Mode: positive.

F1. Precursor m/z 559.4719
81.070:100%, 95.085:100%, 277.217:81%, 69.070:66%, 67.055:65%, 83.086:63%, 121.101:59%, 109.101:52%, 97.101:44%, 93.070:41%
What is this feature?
The ion is C36H63O4+. Confidence 0.99. It comes off at 9.2 min.
Peak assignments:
  277.217 C18H29O2+
  109.101 C8H13+
  97.101 C7H13+
  95.085 C7H11+
  93.070 C7H9+
  83.086 C6H11+
  81.070 C6H9+
  69.070 C5H9+
  67.055 C5H7+

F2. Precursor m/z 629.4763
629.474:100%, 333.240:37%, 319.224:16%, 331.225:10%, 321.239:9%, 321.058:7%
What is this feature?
Unknown. It comes off at 9.1 min.

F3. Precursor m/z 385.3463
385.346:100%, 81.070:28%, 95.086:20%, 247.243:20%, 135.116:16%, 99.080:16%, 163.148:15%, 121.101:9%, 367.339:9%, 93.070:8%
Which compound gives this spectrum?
The ion is C27H45O+. Confidence 1.00. It comes off at 9.1 min.
Peak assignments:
  385.346 C27H45O+ precursor
  247.243 C18H31+
  163.148 C12H19+
  99.080 C6H11O+
  95.086 C7H11+
  93.070 C7H9+
  81.070 C6H9+

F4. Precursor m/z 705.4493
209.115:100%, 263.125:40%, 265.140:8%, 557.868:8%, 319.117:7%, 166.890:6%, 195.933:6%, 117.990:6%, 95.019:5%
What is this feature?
Unassigned. It comes off at 8.9 min.

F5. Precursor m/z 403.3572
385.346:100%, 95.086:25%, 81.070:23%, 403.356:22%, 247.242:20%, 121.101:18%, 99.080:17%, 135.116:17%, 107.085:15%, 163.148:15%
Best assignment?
The ion is C27H47O2+. Class: Steroids and steroid derivatives. Confidence 1.00. It comes off at 9.1 min.
Peak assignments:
  403.356 C27H47O2+ precursor
  385.346 C27H45O+ (loss of H2O)
  247.242 C18H31+
  163.148 C12H19+
  107.085 C8H11+
  99.080 C6H11O+
  95.086 C7H11+
  81.070 C6H9+

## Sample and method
Source given for the study: environmental samples
Instrument: Q Exactive
Study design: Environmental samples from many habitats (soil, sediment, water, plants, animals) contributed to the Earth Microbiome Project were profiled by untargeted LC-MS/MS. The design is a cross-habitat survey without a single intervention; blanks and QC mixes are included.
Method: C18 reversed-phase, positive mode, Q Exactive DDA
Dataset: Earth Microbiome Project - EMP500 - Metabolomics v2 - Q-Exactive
